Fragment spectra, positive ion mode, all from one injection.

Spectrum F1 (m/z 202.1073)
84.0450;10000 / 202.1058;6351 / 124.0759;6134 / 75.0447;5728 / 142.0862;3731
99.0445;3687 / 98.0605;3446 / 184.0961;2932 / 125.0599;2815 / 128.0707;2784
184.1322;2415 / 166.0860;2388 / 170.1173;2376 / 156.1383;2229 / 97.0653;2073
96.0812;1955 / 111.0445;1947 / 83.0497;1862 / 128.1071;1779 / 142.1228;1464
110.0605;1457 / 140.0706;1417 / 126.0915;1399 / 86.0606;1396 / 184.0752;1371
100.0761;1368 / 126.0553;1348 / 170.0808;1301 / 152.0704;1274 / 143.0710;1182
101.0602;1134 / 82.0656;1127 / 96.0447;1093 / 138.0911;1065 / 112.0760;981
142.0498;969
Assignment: Composition C9H16NO4+; not identified further. (p = 1.00). Elutes at 1.5 min.
Peak formulas, by exact mass: m/z 202.1058 C9H16NO4+ (precursor); m/z 184.0961 C9H14NO3+ loss of H2O; m/z 170.0808 C8H12NO3+ loss of CH4O; m/z 166.0860 C9H12NO2+ loss of 2 H2O; m/z 152.0704 C8H10NO2+ loss of CH6O2; m/z 143.0710 C7H11O3+ loss of C2H5NO; m/z 142.0862 C7H12NO2+ loss of C2H4O2; m/z 142.0498 C6H8NO3+ loss of C3H8O; m/z 140.0706 C7H10NO2+ loss of C2H6O2; m/z 138.0911 C8H12NO+ loss of CH2O2 + H2O; m/z 128.1071 C7H14NO+ loss of C2H2O3; m/z 128.0707 C6H10NO2+ loss of C3H6O2; m/z 126.0915 C7H12NO+ loss of C2H4O3; m/z 126.0553 C6H8NO2+ loss of C3H8O2; m/z 125.0599 C7H9O2+ loss of C2H7NO2; m/z 124.0759 C7H10NO+ loss of C2H6O3; m/z 112.0760 C6H10NO+ loss of C3H6O3; m/z 111.0445 C6H7O2+ loss of C3H9NO2; m/z 110.0605 C6H8NO+ loss of C3H8O3; m/z 101.0602 C5H9O2+; m/z 100.0761 C5H10NO+; m/z 99.0445 C5H7O2+; m/z 98.0605 C5H8NO+; m/z 97.0653 C6H9O+; m/z 96.0812 C6H10N+; m/z 96.0447 C5H6NO+; m/z 86.0606 C4H8NO+; m/z 84.0450 C4H6NO+; m/z 83.0497 C5H7O+; m/z 82.0656 C5H8N+; m/z 75.0447 C3H7O2+

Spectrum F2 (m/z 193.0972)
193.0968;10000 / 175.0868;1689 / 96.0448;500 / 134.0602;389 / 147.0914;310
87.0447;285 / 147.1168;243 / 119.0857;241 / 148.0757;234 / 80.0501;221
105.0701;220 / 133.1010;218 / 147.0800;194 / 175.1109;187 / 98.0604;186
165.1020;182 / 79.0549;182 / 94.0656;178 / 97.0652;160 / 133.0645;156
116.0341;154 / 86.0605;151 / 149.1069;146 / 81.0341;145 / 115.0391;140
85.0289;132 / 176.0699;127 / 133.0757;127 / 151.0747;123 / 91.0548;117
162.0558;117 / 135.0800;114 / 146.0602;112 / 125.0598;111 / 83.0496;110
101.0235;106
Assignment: Best ion formula, uncertain: C10H13N2O2+. (p = 0.72). Elutes at 1.6 min.
Peak formulas, by exact mass: m/z 193.0968 C10H13N2O2+ (precursor); m/z 176.0699 C10H10NO2+ loss of NH3; m/z 175.0868 C10H11N2O+ loss of H2O; m/z 165.1020 C9H13N2O+ loss of CO; m/z 162.0558 C9H8NO2+ loss of CH5N; m/z 151.0747 C9H11O2+ loss of CH2N2; m/z 149.1069 C9H13N2+ loss of CO2; m/z 148.0757 C9H10NO+ loss of CH3NO; m/z 147.0914 C9H11N2+ loss of CH2O2; m/z 146.0602 C9H8NO+ loss of CH5NO; m/z 134.0602 C8H8NO+ loss of C2H5NO; m/z 133.0757 C8H9N2+ loss of C2H4O2; m/z 133.0645 C9H9O+ loss of CH4N2O; m/z 125.0598 C7H9O2+ loss of C3H4N2; m/z 119.0857 C9H11+ loss of CH2N2O2; m/z 105.0701 C8H9+ loss of C2H4N2O2; m/z 98.0604 C5H8NO+ loss of C5H5NO; m/z 97.0652 C6H9O+ loss of C4H4N2O; m/z 96.0448 C5H6NO+ loss of C5H7NO; m/z 94.0656 C6H8N+ loss of C4H5NO2; m/z 91.0548 C7H7+; m/z 87.0447 C4H7O2+; m/z 86.0605 C4H8NO+; m/z 85.0289 C4H5O2+; m/z 83.0496 C5H7O+; m/z 81.0341 C5H5O+; m/z 80.0501 C5H6N+; m/z 79.0549 C6H7+

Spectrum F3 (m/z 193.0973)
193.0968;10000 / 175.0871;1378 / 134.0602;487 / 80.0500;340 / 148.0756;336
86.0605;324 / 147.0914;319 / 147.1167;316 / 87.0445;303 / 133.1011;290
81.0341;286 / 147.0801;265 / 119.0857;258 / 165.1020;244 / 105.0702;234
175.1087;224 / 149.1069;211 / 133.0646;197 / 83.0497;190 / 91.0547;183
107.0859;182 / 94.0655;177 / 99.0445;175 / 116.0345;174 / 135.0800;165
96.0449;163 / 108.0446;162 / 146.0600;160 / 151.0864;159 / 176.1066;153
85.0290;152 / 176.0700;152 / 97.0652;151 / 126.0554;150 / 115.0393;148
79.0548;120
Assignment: Composition C10H13N2O2+; not identified further. (p = 1.00). Elutes at 1.5 min.
Peak formulas, by exact mass: m/z 193.0968 C10H13N2O2+ (precursor); m/z 176.0700 C10H10NO2+ loss of NH3; m/z 175.0871 C10H11N2O+ loss of H2O; m/z 165.1020 C9H13N2O+ loss of CO; m/z 151.0864 C8H11N2O+ loss of C2H2O; m/z 149.1069 C9H13N2+ loss of CO2; m/z 148.0756 C9H10NO+ loss of CH3NO; m/z 147.0914 C9H11N2+ loss of CH2O2; m/z 146.0600 C9H8NO+ loss of CH5NO; m/z 134.0602 C8H8NO+ loss of C2H5NO; m/z 133.0646 C9H9O+ loss of CH4N2O; m/z 126.0554 C6H8NO2+ loss of C4H5N; m/z 119.0857 C9H11+ loss of CH2N2O2; m/z 108.0446 C6H6NO+ loss of C4H7NO; m/z 107.0859 C8H11+ loss of C2H2N2O2; m/z 105.0702 C8H9+ loss of C2H4N2O2; m/z 99.0445 C5H7O2+ loss of C5H6N2; m/z 97.0652 C6H9O+ loss of C4H4N2O; m/z 96.0449 C5H6NO+ loss of C5H7NO; m/z 94.0655 C6H8N+ loss of C4H5NO2; m/z 91.0547 C7H7+; m/z 87.0445 C4H7O2+; m/z 86.0605 C4H8NO+; m/z 85.0290 C4H5O2+; m/z 83.0497 C5H7O+; m/z 81.0341 C5H5O+; m/z 80.0500 C5H6N+; m/z 79.0548 C6H7+

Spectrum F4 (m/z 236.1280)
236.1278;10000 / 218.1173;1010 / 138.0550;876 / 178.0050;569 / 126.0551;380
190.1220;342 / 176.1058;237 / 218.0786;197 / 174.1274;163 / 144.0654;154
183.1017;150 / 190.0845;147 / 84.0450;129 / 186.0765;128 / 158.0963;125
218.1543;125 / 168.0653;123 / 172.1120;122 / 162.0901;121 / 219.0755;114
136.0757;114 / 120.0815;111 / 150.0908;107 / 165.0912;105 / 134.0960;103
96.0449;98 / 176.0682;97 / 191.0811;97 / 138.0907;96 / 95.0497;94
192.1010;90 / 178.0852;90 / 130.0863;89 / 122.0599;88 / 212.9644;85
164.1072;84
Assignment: Composition C13H18NO3+; not identified further. (p = 0.99). Elutes at 1.7 min.
Peak formulas, by exact mass: m/z 236.1278 C13H18NO3+ (precursor); m/z 218.1173 C13H16NO2+ loss of H2O; m/z 190.1220 C12H16NO+ loss of CH2O2; m/z 183.1017 C10H15O3+ loss of C3H3N; m/z 174.1274 C12H16N+ loss of CH2O3; m/z 172.1120 C12H14N+ loss of CH2O2 + H2O; m/z 168.0653 C8H10NO3+ loss of C5H8; m/z 165.0912 C10H13O2+ loss of C3H5NO; m/z 164.1072 C10H14NO+ loss of C3H4O2; m/z 158.0963 C11H12N+ loss of C2H6O3; m/z 150.0908 C9H12NO+ loss of C4H6O2; m/z 144.0654 C6H10NO3+ loss of C7H8; m/z 138.0907 C8H12NO+ loss of C5H6O2; m/z 138.0550 C7H8NO2+ loss of C6H10O; m/z 136.0757 C8H10NO+; m/z 134.0960 C9H12N+; m/z 130.0863 C6H12NO2+; m/z 126.0551 C6H8NO2+; m/z 122.0599 C7H8NO+; m/z 120.0815 C8H10N+; m/z 96.0449 C5H6NO+; m/z 95.0497 C6H7O+; m/z 84.0450 C4H6NO+

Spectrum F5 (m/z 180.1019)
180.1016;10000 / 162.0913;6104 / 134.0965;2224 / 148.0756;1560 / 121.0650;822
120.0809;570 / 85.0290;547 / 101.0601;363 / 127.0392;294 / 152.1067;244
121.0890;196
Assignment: Ion C10H14NO2+, likely [M+H]+ of C10H13NO2; structure open. (p = 0.83). Elutes at 1.3 min.
Peak formulas, by exact mass: m/z 180.1016 C10H14NO2+ (precursor); m/z 162.0913 C10H12NO+ loss of H2O; m/z 148.0756 C9H10NO+ loss of CH4O; m/z 134.0965 C9H12N+ loss of CH2O2; m/z 121.0650 C8H9O+ loss of C2H5NO; m/z 120.0809 C8H10N+ loss of C2H4O2; m/z 101.0601 C5H9O2+ loss of C5H5N; m/z 85.0290 C4H5O2+ loss of C6H9N

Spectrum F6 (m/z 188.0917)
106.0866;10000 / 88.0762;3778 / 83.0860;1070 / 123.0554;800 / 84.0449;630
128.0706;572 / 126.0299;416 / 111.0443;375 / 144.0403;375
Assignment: Composition C8H14NO4+; not identified further. (p = 0.94). Elutes at 1.6 min.
Peak formulas, by exact mass: m/z 128.0706 C6H10NO2+ loss of C2H4O2; m/z 106.0866 C4H12NO2+ loss of C4H2O2; m/z 88.0762 C4H10NO+; m/z 84.0449 C4H6NO+; m/z 83.0860 C6H11+

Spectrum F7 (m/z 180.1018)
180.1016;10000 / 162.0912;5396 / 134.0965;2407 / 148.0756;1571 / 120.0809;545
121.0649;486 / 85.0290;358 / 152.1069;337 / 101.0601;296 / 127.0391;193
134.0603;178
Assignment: Ion C10H14NO2+, likely [M+H]+ of C10H13NO2; structure open. (p = 0.84). Elutes at 1.4 min.
Peak formulas, by exact mass: m/z 180.1016 C10H14NO2+ (precursor); m/z 162.0912 C10H12NO+ loss of H2O; m/z 152.1069 C9H14NO+ loss of CO; m/z 148.0756 C9H10NO+ loss of CH4O; m/z 134.0965 C9H12N+ loss of CH2O2; m/z 121.0649 C8H9O+ loss of C2H5NO; m/z 120.0809 C8H10N+ loss of C2H4O2; m/z 101.0601 C5H9O2+ loss of C5H5N; m/z 85.0290 C4H5O2+ loss of C6H9N

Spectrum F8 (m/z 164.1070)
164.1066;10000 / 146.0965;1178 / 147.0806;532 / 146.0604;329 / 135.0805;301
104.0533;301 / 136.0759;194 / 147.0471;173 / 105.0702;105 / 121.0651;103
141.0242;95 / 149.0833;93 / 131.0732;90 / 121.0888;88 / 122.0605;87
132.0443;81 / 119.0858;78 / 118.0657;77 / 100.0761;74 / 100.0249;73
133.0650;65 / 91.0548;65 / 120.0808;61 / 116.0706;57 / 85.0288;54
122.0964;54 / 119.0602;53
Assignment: Ion C10H14NO+, likely [M+H]+ of C10H13NO; structure open. (p = 0.78). Elutes at 1.7 min.
Peak formulas, by exact mass: m/z 164.1066 C10H14NO+ (precursor); m/z 147.0806 C10H11O+ loss of NH3; m/z 146.0965 C10H12N+ loss of H2O; m/z 136.0759 C8H10NO+ loss of C2H4; m/z 133.0650 C9H9O+ loss of CH5N; m/z 122.0964 C8H12N+ loss of C2H2O; m/z 122.0605 C7H8NO+ loss of C3H6; m/z 121.0651 C8H9O+ loss of C2H5N; m/z 120.0808 C8H10N+ loss of C2H4O; m/z 119.0858 C9H11+ loss of CH3NO; m/z 118.0657 C8H8N+ loss of C2H6O; m/z 105.0702 C8H9+ loss of C2H5NO; m/z 100.0761 C5H10NO+ loss of C5H4; m/z 91.0548 C7H7+ loss of C3H7NO
Structure candidates for C10H13NO [M+H]+, most likely first: 0.18 Methcathinone, CNC(C)C(=O)c1ccccc1; 0.82 none of these

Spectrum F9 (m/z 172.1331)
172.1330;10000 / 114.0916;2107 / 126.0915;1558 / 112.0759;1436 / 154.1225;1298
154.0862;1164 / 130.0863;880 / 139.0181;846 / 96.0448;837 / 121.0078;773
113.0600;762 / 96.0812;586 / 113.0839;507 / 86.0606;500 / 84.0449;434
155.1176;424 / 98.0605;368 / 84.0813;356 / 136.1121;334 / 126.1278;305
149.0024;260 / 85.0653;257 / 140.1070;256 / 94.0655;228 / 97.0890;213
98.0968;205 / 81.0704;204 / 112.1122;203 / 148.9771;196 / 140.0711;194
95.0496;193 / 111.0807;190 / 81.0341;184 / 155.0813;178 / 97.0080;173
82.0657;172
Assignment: Ion C9H18NO2+, likely [M+H]+ of C9H17NO2; structure open. (p = 0.82). Elutes at 1.4 min.
Peak formulas, by exact mass: m/z 172.1330 C9H18NO2+ (precursor); m/z 154.1225 C9H16NO+ loss of H2O; m/z 140.1070 C8H14NO+ loss of CH4O; m/z 136.1121 C9H14N+ loss of 2 H2O; m/z 130.0863 C6H12NO2+ loss of C3H6; m/z 126.1278 C8H16N+ loss of CH2O2; m/z 126.0915 C7H12NO+ loss of C2H6O; m/z 114.0916 C6H12NO+ loss of C3H6O; m/z 113.0600 C6H9O2+ loss of C3H9N; m/z 112.1122 C7H14N+ loss of C2H4O2; m/z 112.0759 C6H10NO+ loss of C3H8O; m/z 111.0807 C7H11O+ loss of C2H7NO; m/z 98.0968 C6H12N+ loss of C3H6O2; m/z 98.0605 C5H8NO+ loss of C4H10O; m/z 96.0812 C6H10N+ loss of C3H8O2; m/z 95.0496 C6H7O+ loss of C3H11NO; m/z 94.0655 C6H8N+ loss of C3H10O2; m/z 86.0606 C4H8NO+ loss of C5H10O; m/z 85.0653 C5H9O+ loss of C4H9NO; m/z 84.0813 C5H10N+ loss of C4H8O2; m/z 84.0449 C4H6NO+ loss of C5H12O; m/z 82.0657 C5H8N+ loss of C4H10O2; m/z 81.0704 C6H9+ loss of C3H9NO2; m/z 81.0341 C5H5O+ loss of C4H13NO

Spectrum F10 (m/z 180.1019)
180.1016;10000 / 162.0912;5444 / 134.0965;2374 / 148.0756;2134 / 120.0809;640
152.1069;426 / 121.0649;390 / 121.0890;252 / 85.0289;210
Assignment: Ion C10H14NO2+, likely [M+H]+ of C10H13NO2; structure open. (p = 0.92). Elutes at 1.5 min.
Peak formulas, by exact mass: m/z 180.1016 C10H14NO2+ (precursor); m/z 162.0912 C10H12NO+ loss of H2O; m/z 152.1069 C9H14NO+ loss of CO; m/z 148.0756 C9H10NO+ loss of CH4O; m/z 134.0965 C9H12N+ loss of CH2O2; m/z 121.0649 C8H9O+ loss of C2H5NO; m/z 120.0809 C8H10N+ loss of C2H4O2
Structure candidates for C10H13NO2 [M+H]+, most likely first: 0.10 fusaric acid, CCCCc1ccc(C(=O)O)nc1; 0.04 3-(5-ethyl-2-pyridinyl)propanoic acid, CCc1ccc(CCC(=O)O)nc1; 0.86 none of these

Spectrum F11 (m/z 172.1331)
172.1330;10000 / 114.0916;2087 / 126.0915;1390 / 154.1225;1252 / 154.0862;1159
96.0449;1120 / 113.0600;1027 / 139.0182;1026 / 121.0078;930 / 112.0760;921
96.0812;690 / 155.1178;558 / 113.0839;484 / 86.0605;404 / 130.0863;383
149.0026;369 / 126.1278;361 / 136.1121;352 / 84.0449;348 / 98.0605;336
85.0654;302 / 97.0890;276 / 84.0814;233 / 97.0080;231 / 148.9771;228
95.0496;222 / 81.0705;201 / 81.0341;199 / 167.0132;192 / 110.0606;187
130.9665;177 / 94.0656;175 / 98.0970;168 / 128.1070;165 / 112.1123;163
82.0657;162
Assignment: Ion C9H18NO2+, likely [M+H]+ of C9H17NO2; structure open. (p = 0.82). Elutes at 1.3 min.
Peak formulas, by exact mass: m/z 172.1330 C9H18NO2+ (precursor); m/z 154.1225 C9H16NO+ loss of H2O; m/z 136.1121 C9H14N+ loss of 2 H2O; m/z 130.0863 C6H12NO2+ loss of C3H6; m/z 128.1070 C7H14NO+ loss of C2H4O; m/z 126.1278 C8H16N+ loss of CH2O2; m/z 126.0915 C7H12NO+ loss of C2H6O; m/z 114.0916 C6H12NO+ loss of C3H6O; m/z 113.0600 C6H9O2+ loss of C3H9N; m/z 112.1123 C7H14N+ loss of C2H4O2; m/z 112.0760 C6H10NO+ loss of C3H8O; m/z 110.0606 C6H8NO+ loss of C3H10O; m/z 98.0970 C6H12N+ loss of C3H6O2; m/z 98.0605 C5H8NO+ loss of C4H10O; m/z 96.0812 C6H10N+ loss of C3H8O2; m/z 95.0496 C6H7O+ loss of C3H11NO; m/z 94.0656 C6H8N+ loss of C3H10O2; m/z 86.0605 C4H8NO+ loss of C5H10O; m/z 85.0654 C5H9O+ loss of C4H9NO; m/z 84.0814 C5H10N+ loss of C4H8O2; m/z 84.0449 C4H6NO+ loss of C5H12O; m/z 82.0657 C5H8N+ loss of C4H10O2; m/z 81.0705 C6H9+ loss of C3H9NO2; m/z 81.0341 C5H5O+ loss of C4H13NO

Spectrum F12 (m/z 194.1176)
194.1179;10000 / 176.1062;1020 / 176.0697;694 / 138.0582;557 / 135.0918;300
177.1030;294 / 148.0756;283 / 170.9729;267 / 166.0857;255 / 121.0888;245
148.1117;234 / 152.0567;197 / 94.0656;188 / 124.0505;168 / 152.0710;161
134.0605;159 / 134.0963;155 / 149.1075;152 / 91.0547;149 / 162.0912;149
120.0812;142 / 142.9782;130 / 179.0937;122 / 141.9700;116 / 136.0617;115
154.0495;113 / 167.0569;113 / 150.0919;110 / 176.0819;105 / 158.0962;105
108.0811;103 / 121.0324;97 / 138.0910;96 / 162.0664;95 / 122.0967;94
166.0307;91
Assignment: Composition C11H16NO2+; not identified further. (p = 0.99). Elutes at 1.6 min.
Peak formulas, by exact mass: m/z 194.1179 C11H16NO2+ (precursor); m/z 179.0937 C10H13NO2+•; m/z 176.1062 C11H14NO+ loss of H2O; m/z 166.0857 C9H12NO2+ loss of C2H4; m/z 162.0912 C10H12NO+ loss of CH4O; m/z 158.0962 C11H12N+ loss of 2 H2O; m/z 152.0710 C8H10NO2+ loss of C3H6; m/z 150.0919 C9H12NO+ loss of C2H4O; m/z 148.1117 C10H14N+ loss of CH2O2; m/z 148.0756 C9H10NO+ loss of C2H6O; m/z 138.0910 C8H12NO+ loss of C3H4O; m/z 134.0963 C9H12N+ loss of C2H4O2; m/z 134.0605 C8H8NO+ loss of C3H8O; m/z 122.0967 C8H12N+ loss of C3H4O2; m/z 120.0812 C8H10N+ loss of C3H6O2; m/z 108.0811 C7H10N+ loss of C4H6O2; m/z 94.0656 C6H8N+; m/z 91.0547 C7H7+

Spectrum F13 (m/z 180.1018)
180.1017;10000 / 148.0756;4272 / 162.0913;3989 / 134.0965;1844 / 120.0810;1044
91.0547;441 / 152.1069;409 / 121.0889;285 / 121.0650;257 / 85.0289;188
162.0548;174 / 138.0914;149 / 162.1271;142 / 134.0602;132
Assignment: Ion C10H14NO2+, likely [M+H]+ of C10H13NO2; structure open. (p = 0.77). Elutes at 1.6 min.
Peak formulas, by exact mass: m/z 180.1017 C10H14NO2+ (precursor); m/z 162.0913 C10H12NO+ loss of H2O; m/z 152.1069 C9H14NO+ loss of CO; m/z 148.0756 C9H10NO+ loss of CH4O; m/z 134.0965 C9H12N+ loss of CH2O2; m/z 121.0650 C8H9O+ loss of C2H5NO; m/z 120.0810 C8H10N+ loss of C2H4O2; m/z 91.0547 C7H7+ loss of C3H7NO2; m/z 85.0289 C4H5O2+ loss of C6H9N

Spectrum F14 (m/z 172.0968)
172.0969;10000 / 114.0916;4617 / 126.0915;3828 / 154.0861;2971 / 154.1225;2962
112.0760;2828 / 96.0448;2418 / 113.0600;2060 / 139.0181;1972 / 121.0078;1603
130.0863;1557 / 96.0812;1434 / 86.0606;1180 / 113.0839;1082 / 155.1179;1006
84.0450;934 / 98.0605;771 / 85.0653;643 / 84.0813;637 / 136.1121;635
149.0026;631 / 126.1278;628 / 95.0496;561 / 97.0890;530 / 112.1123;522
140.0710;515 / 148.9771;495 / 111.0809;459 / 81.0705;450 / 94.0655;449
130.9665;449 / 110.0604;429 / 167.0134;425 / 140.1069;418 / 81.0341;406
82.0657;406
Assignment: Ion C8H14NO3+, likely [M+H]+ of C8H13NO3; structure open. (p = 0.83). Elutes at 1.4 min.
Peak formulas, by exact mass: m/z 172.0969 C8H14NO3+ (precursor); m/z 154.0861 C8H12NO2+ loss of H2O; m/z 140.0710 C7H10NO2+ loss of CH4O; m/z 130.0863 C6H12NO2+ loss of C2H2O; m/z 126.0915 C7H12NO+ loss of CH2O2; m/z 114.0916 C6H12NO+ loss of C2H2O2; m/z 113.0600 C6H9O2+ loss of C2H5NO; m/z 112.0760 C6H10NO+ loss of C2H4O2; m/z 111.0809 C7H11O+ loss of CH3NO2; m/z 110.0604 C6H8NO+ loss of C2H6O2; m/z 98.0605 C5H8NO+ loss of C3H6O2; m/z 96.0812 C6H10N+ loss of C2H4O3; m/z 96.0448 C5H6NO+ loss of C3H8O2; m/z 95.0496 C6H7O+ loss of C2H7NO2; m/z 94.0655 C6H8N+ loss of C2H6O3; m/z 86.0606 C4H8NO+ loss of C4H6O2; m/z 85.0653 C5H9O+ loss of C3H5NO2; m/z 84.0813 C5H10N+ loss of C3H4O3; m/z 84.0450 C4H6NO+ loss of C4H8O2; m/z 82.0657 C5H8N+ loss of C3H6O3; m/z 81.0705 C6H9+ loss of C2H5NO3; m/z 81.0341 C5H5O+ loss of C3H9NO2

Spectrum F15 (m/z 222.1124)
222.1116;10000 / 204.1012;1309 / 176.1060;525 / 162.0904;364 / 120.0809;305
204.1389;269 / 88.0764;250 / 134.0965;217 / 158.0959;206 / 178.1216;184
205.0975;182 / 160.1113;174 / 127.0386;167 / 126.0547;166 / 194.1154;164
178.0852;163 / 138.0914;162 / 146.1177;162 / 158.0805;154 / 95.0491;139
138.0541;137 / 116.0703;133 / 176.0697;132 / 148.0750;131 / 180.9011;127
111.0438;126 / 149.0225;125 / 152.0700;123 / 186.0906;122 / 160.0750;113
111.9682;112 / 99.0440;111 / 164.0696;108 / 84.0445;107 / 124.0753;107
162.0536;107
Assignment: Composition C12H16NO3+; not identified further. (p = 0.99). Elutes at 1.3 min.
Peak formulas, by exact mass: m/z 222.1116 C12H16NO3+ (precursor); m/z 204.1012 C12H14NO2+ loss of H2O; m/z 186.0906 C12H12NO+ loss of 2 H2O; m/z 176.0697 C10H10NO2+ loss of C2H6O; m/z 160.1113 C11H14N+ loss of CH2O3; m/z 160.0750 C10H10NO+ loss of C2H6O2; m/z 158.0959 C11H12N+ loss of CH2O2 + H2O; m/z 158.0805 C7H12NO3+ loss of C5H4; m/z 152.0700 C8H10NO2+ loss of C4H6O; m/z 149.0225 C8H5O3+ loss of C4H11N; m/z 148.0750 C9H10NO+ loss of C3H6O2; m/z 138.0914 C8H12NO+ loss of C4H4O2; m/z 138.0541 C7H8NO2+ loss of C5H8O; m/z 134.0965 C9H12N+ loss of C3H4O3; m/z 127.0386 C6H7O3+ loss of C6H9N; m/z 126.0547 C6H8NO2+ loss of C6H8O; m/z 124.0753 C7H10NO+ loss of C5H6O2; m/z 120.0809 C8H10N+; m/z 116.0703 C5H10NO2+; m/z 111.0438 C6H7O2+; m/z 99.0440 C5H7O2+; m/z 95.0491 C6H7O+; m/z 88.0764 C4H10NO+; m/z 84.0445 C4H6NO+

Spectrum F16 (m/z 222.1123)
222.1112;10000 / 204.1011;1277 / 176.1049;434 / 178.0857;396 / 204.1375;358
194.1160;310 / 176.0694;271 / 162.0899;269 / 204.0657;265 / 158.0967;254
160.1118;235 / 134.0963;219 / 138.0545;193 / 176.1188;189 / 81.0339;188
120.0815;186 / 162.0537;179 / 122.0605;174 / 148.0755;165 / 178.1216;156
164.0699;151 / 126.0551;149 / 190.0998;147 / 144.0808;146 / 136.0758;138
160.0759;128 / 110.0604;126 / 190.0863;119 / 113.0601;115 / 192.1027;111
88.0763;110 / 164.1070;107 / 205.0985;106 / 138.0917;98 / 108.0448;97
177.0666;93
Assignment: Composition C12H16NO3+; not identified further. (p = 0.98). Elutes at 1.7 min.
Peak formulas, by exact mass: m/z 222.1112 C12H16NO3+ (precursor); m/z 204.1011 C12H14NO2+ loss of H2O; m/z 192.1027 C11H14NO2+ loss of CH2O; m/z 190.0863 C11H12NO2+ loss of CH4O; m/z 178.0857 C10H12NO2+ loss of C2H4O; m/z 164.1070 C10H14NO+ loss of C2H2O2; m/z 164.0699 C9H10NO2+ loss of C3H6O; m/z 160.1118 C11H14N+ loss of CH2O3; m/z 160.0759 C10H10NO+ loss of C2H6O2; m/z 158.0967 C11H12N+ loss of CH2O2 + H2O; m/z 148.0755 C9H10NO+ loss of C3H6O2; m/z 144.0808 C10H10N+ loss of C2H6O3; m/z 138.0917 C8H12NO+ loss of C4H4O2; m/z 138.0545 C7H8NO2+ loss of C5H8O; m/z 136.0758 C8H10NO+ loss of C4H6O2; m/z 134.0963 C9H12N+ loss of C3H4O3; m/z 126.0551 C6H8NO2+ loss of C6H8O; m/z 122.0605 C7H8NO+; m/z 120.0815 C8H10N+; m/z 113.0601 C6H9O2+; m/z 110.0604 C6H8NO+; m/z 108.0448 C6H6NO+; m/z 88.0763 C4H10NO+; m/z 81.0339 C5H5O+

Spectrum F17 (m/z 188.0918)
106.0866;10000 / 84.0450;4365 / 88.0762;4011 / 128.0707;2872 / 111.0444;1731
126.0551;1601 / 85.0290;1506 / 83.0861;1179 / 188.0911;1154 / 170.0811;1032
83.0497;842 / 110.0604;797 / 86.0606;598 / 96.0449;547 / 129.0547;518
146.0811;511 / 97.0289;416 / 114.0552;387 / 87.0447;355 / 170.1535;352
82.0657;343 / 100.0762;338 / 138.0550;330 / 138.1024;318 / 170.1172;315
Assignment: Composition C8H14NO4+; not identified further. (p = 1.00). Elutes at 1.3 min.
Peak formulas, by exact mass: m/z 188.0911 C8H14NO4+ (precursor); m/z 170.0811 C8H12NO3+ loss of H2O; m/z 146.0811 C6H12NO3+ loss of C2H2O; m/z 129.0547 C6H9O3+ loss of C2H5NO; m/z 128.0707 C6H10NO2+ loss of C2H4O2; m/z 126.0551 C6H8NO2+ loss of C2H6O2; m/z 111.0444 C6H7O2+ loss of C2H7NO2; m/z 110.0604 C6H8NO+ loss of C2H6O3; m/z 106.0866 C4H12NO2+ loss of C4H2O2; m/z 97.0289 C5H5O2+ loss of C3H9NO2; m/z 96.0449 C5H6NO+ loss of C3H8O3; m/z 88.0762 C4H10NO+; m/z 86.0606 C4H8NO+; m/z 85.0290 C4H5O2+; m/z 84.0450 C4H6NO+; m/z 83.0861 C6H11+; m/z 83.0497 C5H7O+
Structure candidates for C8H15NO5 [M+H-H2O]+, most likely first: 0.09 2-(Acetylamino)-2,6-Dideoxy-Alpha-Galactopyranose, CC(=O)NC1C(O)OC(C)C(O)C1O; 0.05 3-acetamido-3,6-dideoxy-glucose, CC(=O)NC1C(O)C(C)OC(O)C1O; 0.86 none of these

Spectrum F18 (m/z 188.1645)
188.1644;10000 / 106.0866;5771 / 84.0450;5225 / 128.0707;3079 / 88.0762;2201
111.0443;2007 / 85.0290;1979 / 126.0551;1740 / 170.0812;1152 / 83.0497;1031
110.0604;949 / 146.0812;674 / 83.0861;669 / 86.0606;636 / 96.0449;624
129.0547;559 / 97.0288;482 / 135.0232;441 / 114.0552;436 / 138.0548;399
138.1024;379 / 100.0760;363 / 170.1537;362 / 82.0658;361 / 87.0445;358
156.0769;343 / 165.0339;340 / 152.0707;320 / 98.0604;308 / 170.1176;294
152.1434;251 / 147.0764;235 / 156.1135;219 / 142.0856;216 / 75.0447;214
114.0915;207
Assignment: Ion C10H22NO2+, likely [M+H]+ of C10H21NO2; structure open. (p = 0.98). Elutes at 1.3 min.
Peak formulas, by exact mass: m/z 188.1644 C10H22NO2+ (precursor); m/z 170.1537 C10H20NO+ loss of H2O; m/z 152.1434 C10H18N+ loss of 2 H2O; m/z 106.0866 C4H12NO2+ loss of C6H10; m/z 100.0760 C5H10NO+ loss of C5H12O; m/z 98.0604 C5H8NO+ loss of C5H14O; m/z 88.0762 C4H10NO+; m/z 87.0445 C4H7O2+; m/z 86.0606 C4H8NO+; m/z 85.0290 C4H5O2+; m/z 84.0450 C4H6NO+; m/z 83.0861 C6H11+; m/z 83.0497 C5H7O+; m/z 82.0658 C5H8N+
Structure candidates for C10H21NO2 [M+H]+, most likely first: 0.13 Cyclohexyldiethanolamine, OCCN(CCO)C1CCCCC1; 0.87 none of these

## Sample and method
Source given for the study: environmental samples
Acquired on: Q Exactive
Preparation in this study: Seawater solid-phase extraction on PPL cartridges, analysed by untargeted LC-MS/MS on a Q Exactive.
Material: coastal sea water DOM
Extract: PPL solid-phase extraction
Data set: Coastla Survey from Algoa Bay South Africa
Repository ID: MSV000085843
